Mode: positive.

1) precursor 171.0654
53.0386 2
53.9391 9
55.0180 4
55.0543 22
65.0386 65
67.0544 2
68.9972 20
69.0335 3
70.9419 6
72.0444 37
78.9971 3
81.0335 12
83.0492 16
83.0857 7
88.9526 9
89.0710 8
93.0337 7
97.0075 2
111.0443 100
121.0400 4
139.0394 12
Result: Likely formula C8H10O4 ([M+H]+, ion C8H11O4+). Retention time: 2.2 min.
Peaks:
55.0543 C4H7+ (loss of C4H4O4)
65.0386 C5H5+ (loss of C3H6O4)
68.9972 C3HO2+ (loss of C5H10O2)
81.0335 C5H5O+ (loss of C3H6O3)
83.0492 C5H7O+ (loss of C3H4O3)
83.0857 C6H11+ (loss of C2O4)
93.0337 C6H5O+ (loss of C2H6O3)
111.0443 C6H7O2+ (loss of C2H4O2)
139.0394 C7H7O3+ (loss of CH4O)

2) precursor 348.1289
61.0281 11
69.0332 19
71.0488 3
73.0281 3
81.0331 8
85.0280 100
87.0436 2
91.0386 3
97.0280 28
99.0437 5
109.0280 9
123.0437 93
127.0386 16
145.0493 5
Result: Composition C14H22NO9+; not identified further. Likely class: Organooxygen compounds. Retention time: 2.4 min.
Peaks:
61.0281 C2H5O2+
69.0332 C4H5O+
81.0331 C5H5O+
85.0280 C4H5O2+
97.0280 C5H5O2+
99.0437 C5H7O2+
109.0280 C6H5O2+
123.0437 C7H7O2+
127.0386 C6H7O3+
145.0493 C6H9O4+

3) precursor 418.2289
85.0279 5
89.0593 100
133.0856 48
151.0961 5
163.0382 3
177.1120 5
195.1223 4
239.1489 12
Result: Likely formula C16H32O11 ([M+NH4]+, ion C16H36NO11+). Likely class: Organooxygen compounds. Retention time: 2.6 min.
Ranked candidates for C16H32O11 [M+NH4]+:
OCCOCCOCCOCCOCCOC1OC(CO)C(O)C(O)C1O (in silico): 20%
something else: 80%
Peaks:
85.0279 C4H5O2+
89.0593 C4H9O2+
133.0856 C6H13O3+
151.0961 C6H15O4+
177.1120 C8H17O4+
195.1223 C8H19O5+
239.1489 C10H23O6+ (loss of C6H13NO5)

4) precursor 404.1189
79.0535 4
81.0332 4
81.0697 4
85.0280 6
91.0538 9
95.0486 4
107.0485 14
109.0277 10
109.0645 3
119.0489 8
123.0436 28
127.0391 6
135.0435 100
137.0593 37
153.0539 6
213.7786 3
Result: Level 4: C16H18O11 | [M+NH4]+. Retention time: 2.2 min.
Peaks:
81.0332 C5H5O+
85.0280 C4H5O2+
91.0538 C7H7+
95.0486 C6H7O+
107.0485 C7H7O+
109.0277 C6H5O2+
119.0489 C8H7O+
123.0436 C7H7O2+
127.0391 C6H7O3+
135.0435 C8H7O2+
137.0593 C8H9O2+
153.0539 C8H9O3+

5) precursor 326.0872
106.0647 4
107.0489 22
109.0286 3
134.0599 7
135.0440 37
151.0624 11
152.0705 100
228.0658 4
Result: Best ion formula, uncertain: C14H16NO8+. Retention time: 2.4 min.
Peaks:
107.0489 C7H7O+
134.0599 C8H8NO+ (loss of C6H8O7)
135.0440 C8H7O2+ (loss of C6H9NO6)
151.0624 C8H9NO2+•
152.0705 C8H10NO2+ (loss of C6H6O6)

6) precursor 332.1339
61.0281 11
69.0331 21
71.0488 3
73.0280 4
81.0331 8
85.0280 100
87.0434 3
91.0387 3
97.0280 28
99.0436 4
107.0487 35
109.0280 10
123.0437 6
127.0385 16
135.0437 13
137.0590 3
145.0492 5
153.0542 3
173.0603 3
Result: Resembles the [M+NH4]+ spectrum of 2-[4-(2-hydroxyethyl)phenoxy]-6-(hydroxymethyl)oxane-3,4,5-triol (OCCc1ccc(OC2OC(CO)C(O)C(O)C2O)cc1, m/z 318.1547); the precursor differs by +O -H2. 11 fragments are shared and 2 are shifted. Likely C14H18O8, observed as [M+NH4]+. Most simply CH2 oxidized to a carbonyl, position undetermined. The link is tentative. Retention time: 2.4 min.
Peaks:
61.0281 C2H5O2+
69.0331 C4H5O+
71.0488 C4H7O+
73.0280 C3H5O2+
81.0331 C5H5O+
85.0280 C4H5O2+
87.0434 C4H7O2+
91.0387 C3H7O3+
97.0280 C5H5O2+
99.0436 C5H7O2+
107.0487 C7H7O+
109.0280 C6H5O2+
127.0385 C6H7O3+
135.0437 C8H7O2+ (loss of C6H15NO6)

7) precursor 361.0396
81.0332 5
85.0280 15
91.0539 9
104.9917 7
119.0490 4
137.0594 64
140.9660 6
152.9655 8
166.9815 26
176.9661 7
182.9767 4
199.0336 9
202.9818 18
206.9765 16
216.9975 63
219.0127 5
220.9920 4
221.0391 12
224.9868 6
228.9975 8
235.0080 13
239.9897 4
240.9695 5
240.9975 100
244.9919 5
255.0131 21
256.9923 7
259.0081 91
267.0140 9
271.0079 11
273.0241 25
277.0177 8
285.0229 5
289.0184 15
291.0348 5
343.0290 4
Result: Level 4: C13H13O12+. Retention time: 2.4 min.
Peaks:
81.0332 C5H5O+
85.0280 C4H5O2+
91.0539 C7H7+
119.0490 C8H7O+
137.0594 C8H9O2+
140.9660 CHO8+
152.9655 C2HO8+
166.9815 C3H3O8+ (loss of C10H10O4)
176.9661 C4HO8+ (loss of C9H12O4)
182.9767 C3H3O9+ (loss of C10H10O3)
206.9765 C5H3O9+ (loss of C8H10O3)
216.9975 C7H5O8+ (loss of C6H8O4)
219.0127 C7H7O8+ (loss of C6H6O4)
220.9920 C6H5O9+ (loss of C7H8O3)
224.9868 C5H5O10+ (loss of C8H8O2)
228.9975 C8H5O8+ (loss of C5H8O4)
235.0080 C7H7O9+ (loss of C6H6O3)
240.9975 C9H5O8+ (loss of C4H8O4)
244.9919 C8H5O9+ (loss of C5H8O3)
255.0131 C10H7O8+ (loss of C3H6O4)
256.9923 C9H5O9+ (loss of C4H8O3)
259.0081 C9H7O9+ (loss of C4H6O3)
271.0079 C10H7O9+ (loss of C3H6O3)
273.0241 C10H9O9+ (loss of C3H4O3)
277.0177 C9H9O10+ (loss of C4H4O2)
285.0229 C11H9O9+ (loss of C2H4O3)
289.0184 C10H9O10+ (loss of C3H4O2)
291.0348 C10H11O10+ (loss of C3H2O2)

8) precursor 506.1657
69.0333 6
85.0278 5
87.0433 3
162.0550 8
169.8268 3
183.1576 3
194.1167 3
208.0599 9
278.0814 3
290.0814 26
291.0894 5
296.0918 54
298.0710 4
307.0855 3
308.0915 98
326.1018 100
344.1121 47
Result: Likely formula C24H27NO11 ([M+H]+, ion C24H28NO11+). Retention time: 2.5 min.
Peaks:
69.0333 C4H5O+
85.0278 C4H5O2+
162.0550 C9H8NO2+
208.0599 C10H10NO4+
296.0918 C17H14NO4+
298.0710 C16H12NO5+
308.0915 C18H14NO4+ (loss of C6H14O7)
326.1018 C18H16NO5+ (loss of C6H12O6)
344.1121 C18H18NO6+ (loss of C6H10O5)

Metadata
Organism or sample type: Piper nigrum
Run details: method: Orbitrap ID-X, LC-MS/MS
Title: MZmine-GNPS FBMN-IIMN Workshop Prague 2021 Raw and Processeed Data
